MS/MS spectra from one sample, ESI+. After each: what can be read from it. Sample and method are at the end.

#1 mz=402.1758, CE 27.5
dominant: [119.0858 [C9H11+]]
intermediate: [91.0548 [C7H7+] 117.0702 [C9H9+]]
minor: [105.0186 [C3H5O4+]]
What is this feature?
Ion C18H28NO9+, likely [M+NH4]+ of C18H24O9; structure open. (p = 0.98).

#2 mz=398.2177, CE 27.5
dominant: [98.0606 [C5H8NO+] 140.0343 [C6H6NO3+] 264.1958 [C16H26NO2+ (loss of C4H6O5)] 348.1806 [C19H26NO5+ (loss of CH6O2)]]
intermediate: [67.0551 [C5H7+] 69.0343 [C4H5O+] 69.0706 [C5H9+] 81.0705 [C6H9+] 86.0606 [C4H8NO+] 87.0447 [C4H7O2+] 124.0758 [C7H10NO+] 126.0553 [C6H8NO2+] 152.0708 [C8H10NO2+] 180.0652 [C9H10NO3+] 189.1271 [C13H17O+] 208.0609 [C10H10NO4+ (loss of C10H22O3)] 252.1588 [C14H22NO3+ (loss of C6H10O4)] 292.1909 [C17H26NO3+ (loss of C3H6O4)] 298.1652 [C15H24NO5+ (loss of C5H8O2)] 302.1761 [C18H24NO3+ (loss of C2H8O4)] 312.1809 [C16H26NO5+ (loss of C4H6O2)] 349.1848 380.2068 [C20H30NO6+ (loss of H2O)] 398.2173 [precursor]]
minor: [55.0551 [C4H7+] 79.0549 [C6H7+] 84.0451 [C4H6NO+] 112.0396 [C5H6NO2+] 280.1547 [C15H22NO4+ (loss of C5H10O3)] 320.1852 [C18H26NO4+ (loss of C2H6O3)]]
Best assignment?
Ion formula C20H32NO7+; adduct and structure open. (p = 0.97).

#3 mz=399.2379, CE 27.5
dominant: [69.0343 [C4H5O+] 93.0704 [C7H9+] 109.1016 [C8H13+] 135.1169 [C10H15+] 219.1743 [C15H23O+ (loss of C6H12O6)]]
intermediate: [67.0551 [C5H7+] 69.0707 [C5H9+] 81.0706 [C6H9+] 85.0291 [C4H5O2+] 85.0654 [C5H9O+] 91.0547 [C7H7+] 95.0860 [C7H11+] 105.0703 [C8H9+] 107.0860 [C8H11+] 109.0652 [C7H9O+] 111.0809 [C7H11O+] 117.0702 [C9H9+] 119.0858 [C9H11+] 121.0652 [C8H9O+] 121.1014 [C9H13+] 123.0808 [C8H11O+] 123.1171 [C9H15+] 133.1014 [C10H13+] 135.0805 [C9H11O+] 137.0961 [C9H13O+] 145.1012 [C11H13+] 159.1168 [C12H15+] 161.1326 [C12H17+] 163.1116 [C11H15O+] 201.1638 [C15H21+ (loss of C6H14O7)] 220.1777 237.1846 [C15H25O2+ (loss of C6H10O5)]]
minor: [79.0550 [C6H7+] 131.0859 [C10H11+] 149.1323 [C11H17+] 177.1637 [C13H21+]]
Best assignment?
Ion C21H35O7+, likely [M+H]+ of C21H34O7; structure open. Likely class: Prenol lipids. (p = 0.99).

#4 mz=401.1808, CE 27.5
dominant: [69.0343 [C4H5O+] 81.0706 [C6H9+] 85.0291 [C4H5O2+] 109.0652 [C7H9O+] 119.0859 [C9H11+] 137.0598 [C8H9O2+] 221.1537 [C14H21O2+ (loss of C5H8O7)]]
intermediate: [55.0551 [C4H7+] 67.0551 [C5H7+] 69.0707 [C5H9+] 71.0500 [C4H7O+] 79.0549 [C6H7+] 81.0342 [C5H5O+] 87.0083 [C3H3O3+] 91.0548 [C7H7+] 93.0704 [C7H9+] 95.0498 [C6H7O+] 95.0860 [C7H11+] 97.0290 [C5H5O2+] 105.0703 [C8H9+] 107.0859 [C8H11+] 109.0288 [C6H5O2+] 109.1016 [C8H13+] 121.0651 [C8H9O+] 121.1015 [C9H13+] 127.0391 [C6H7O3+] 135.1169 [C10H15+] 145.1012 [C11H13+] 147.0806 [C10H11O+] 161.0598 [C10H9O2+] 165.1275 [C11H17O+] 173.0962 [C12H13O+] 177.1273 [C12H17O+] 195.1379 [C12H19O2+] 243.1385 [C16H19O2+ (loss of C3H10O7)] 261.1484 [C16H21O3+ (loss of C3H8O6)]]
Best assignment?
Ion C19H29O9+, likely [M+H]+ of C19H28O9; structure open. (p = 0.91).

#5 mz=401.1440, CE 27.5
dominant: [147.0440 [C9H7O2+] 177.0546 [C10H9O3+] 221.0807 [C12H13O4+ (loss of C6H12O6)]]
intermediate: [119.0494 [C8H7O+] 133.0649 [C9H9O+] 151.0392 [C8H7O3+] 179.0703 [C10H11O3+] 239.0913 [C12H15O5+ (loss of C6H10O5)]]
minor: [178.0580 239.1641 [C14H23O3+ (loss of C4H2O7)]]
Identity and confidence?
Ion C18H25O10+, likely [M+H]+ of C18H24O10; structure open. (p = 0.72).

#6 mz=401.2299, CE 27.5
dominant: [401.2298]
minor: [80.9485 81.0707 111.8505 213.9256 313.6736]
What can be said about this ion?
No confident match or formula.

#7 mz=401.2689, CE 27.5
dominant: [401.2687 [precursor]]
intermediate: [205.0496 [C11H9O4+ (loss of C14H28)] 206.0574 [C11H10O4+•] 219.0652 [C12H11O4+ (loss of C13H26)]]
minor: [55.0551 [C4H7+] 153.0184 [C7H5O4+] 167.0341 [C8H7O4+] 192.0417 [C10H8O4+•] 193.0492 [C10H9O4+] 204.0421 220.0710 233.0808 [C13H13O4+ (loss of C12H24)] 247.0975 [C14H15O4+ (loss of C11H22)] 261.1118 [C15H17O4+ (loss of C10H20)] 275.1280 [C16H19O4+ (loss of C9H18)] 289.1433 [C17H21O4+ (loss of C8H16)] 303.1592 [C18H23O4+ (loss of C7H14)]]
Best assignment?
Ion formula C25H37O4+; adduct and structure open. Likely class: Benzopyrans. (p = 0.96).

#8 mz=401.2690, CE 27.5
dominant: [137.0598 [C8H9O2+] 151.0754 [C9H11O2+] 401.2686 [precursor]]
intermediate: [121.0650 [C8H9O+] 123.0807 [C8H11O+] 138.0676 [C8H10O2+•] 139.0760 [C8H11O2+] 152.0833 [C9H12O2+•] 207.1381 [C13H19O2+ (loss of C12H18O2)] 229.0861 [C14H13O3+ (loss of C11H24O)] 246.0887 [C14H14O4+•] 261.1122 [C15H17O4+ (loss of C10H20)] 331.1903 [C20H27O4+ (loss of C5H10)]]
minor: [55.0549 [C4H7+] 69.0707 [C5H9+] 79.0548 [C6H7+] 81.0705 [C6H9+] 91.0547 [C7H7+] 93.0705 [C7H9+] 95.0860 [C7H11+] 105.0704 [C8H9+] 109.0653 [C7H9O+] 123.0445 [C7H7O2+] 125.0599 [C7H9O2+] 166.0992 179.1431 [C12H19O+] 201.0907 [C13H13O2+] 208.1449 214.0635 [C13H10O3+•] 227.0712 228.0778 259.0966 [C15H15O4+ (loss of C10H22)] 260.1041 [C15H16O4+•] 299.1646 [C19H23O3+ (loss of C6H14O)] 316.1665 [C19H24O4+•] 339.3459]
Best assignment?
Ion C25H37O4+, likely [M+H]+ of C25H36O4; structure open. (p = 0.95).
Ranked candidates for C25H36O4 [M+H]+: CCCCCc1cc(OC)cc(Oc2c(CCCCC)cc(OC)cc2OC)c1 (in silico) 11% | other 89%

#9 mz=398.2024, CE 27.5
dominant: [119.0859 [C9H11+] 137.0962 [C9H13O+] 201.1122 [C10H17O4+ (loss of C6H15NO6)]]
intermediate: [69.0342 [C4H5O+] 85.0290 [C4H5O2+] 91.0548 [C7H7+] 93.0704 [C7H9+] 95.0861 [C7H11+] 101.0239 [C4H5O3+] 109.1015 [C8H13+] 133.0497 [C5H9O4+] 165.0913 [C10H13O2+] 183.1013 [C10H15O3+] 219.1229 [C10H19O5+ (loss of C6H13NO5)]]
minor: [97.0289 [C5H5O2+] 115.0392 [C5H7O3+] 147.0804 [C10H11O+] 202.1157]
Which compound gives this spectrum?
Ion C16H32NO10+, likely [M+NH4]+ of C16H28O10; structure open. Likely class: Fatty Acyls. (p = 0.97).

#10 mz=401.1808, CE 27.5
dominant: [81.0706 [C6H9+] 85.0290 [C4H5O2+] 93.0705 [C7H9+] 109.0652 [C7H9O+] 109.1014 [C8H13+] 119.0858 [C9H11+] 121.0651 [C8H9O+] 195.1380 [C12H19O2+]]
intermediate: [67.0550 [C5H7+] 69.0343 [C4H5O+] 69.0707 [C5H9+] 71.0499 [C4H7O+] 79.0549 [C6H7+] 81.0341 [C5H5O+] 87.0082 [C3H3O3+] 91.0548 [C7H7+] 95.0495 [C6H7O+] 95.0860 [C7H11+] 97.0290 [C5H5O2+] 103.0393 [C4H7O3+] 105.0704 [C8H9+] 107.0859 [C8H11+] 109.0288 [C6H5O2+] 121.1015 [C9H13+] 127.0391 [C6H7O3+] 127.1119 [C8H15O+] 129.0186 [C5H5O4+] 135.1169 [C10H15+] 137.0960 [C9H13O+] 145.1013 [C11H13+] 151.1116 [C10H15O+] 173.0963 [C12H13O+] 177.1272 [C12H17O+] 237.1486 [C14H21O3+ (loss of C5H8O6)] 243.1384 [C16H19O2+ (loss of C3H10O7)] 261.1487 [C16H21O3+ (loss of C3H8O6)]]
Best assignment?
Ion C19H29O9+, likely [M+H]+ of C19H28O9; structure open. (p = 0.93).

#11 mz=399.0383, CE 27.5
dominant: [123.0443 [C7H7O2+] 167.0340 [C8H7O4+] 273.0757 [C15H13O5+ (loss of CH2O5S)]]
intermediate: [119.0859 [C9H11+] 137.0962 201.1122 245.0810 [C14H13O4+ (loss of C2H2O6S)] 301.0708 [C16H13O6+ (loss of H2O4S)] 319.0812 [C16H15O7+ (loss of SO3)] 399.0385 [precursor]]
minor: [135.0442 [C8H7O2+] 141.0546 [C7H9O3+] 161.0235 [C9H5O3+]]
Best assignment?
Ion C16H15O10S+, likely [M+H]+ of C16H14O10S; structure open. (p = 0.96).

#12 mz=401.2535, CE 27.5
dominant: [81.0707 [C6H9+] 95.0860 [C7H11+] 107.0860 [C8H11+] 109.1014 [C8H13+] 203.1795 [C15H23+ (loss of C6H14O7)]]
intermediate: [67.0551 79.0548 [C6H7+] 85.0290 [C4H5O2+] 91.0550 [C7H7+] 93.0706 [C7H9+] 97.0291 [C5H5O2+] 105.0704 [C8H9+] 119.0857 [C9H11+] 121.1015 [C9H13+] 123.1172 [C9H15+] 133.1010 [C10H13+] 135.1169 [C10H15+] 147.1167 [C11H15+] 149.1330 [C11H17+] 161.1324 [C12H17+] 204.1832 221.1896 [C15H25O+ (loss of C6H12O6)] 239.2005 [C15H27O2+ (loss of C6H10O5)]]
minor: [69.0707 145.0494 [C6H9O4+] 175.1484 [C13H19+]]
Which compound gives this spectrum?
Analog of Linarionoside B (CC1=C(CCC(C)OC2OC(CO)C(O)C(O)C2O)C(C)(C)CC(O)C1); mass difference +26.0157, +C2H2. So [M+H]+ of C21H36O7. Suggests C2H2 more (two carbons and a double bond). The formula is firmer than the structure. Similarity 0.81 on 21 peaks.

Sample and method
Source given for the study: Ardisia japonica
Mass spectrometer: Q Exactive
Data set: Reference metabolome of Ardisia japonica, several tissues, redundant spectra removed
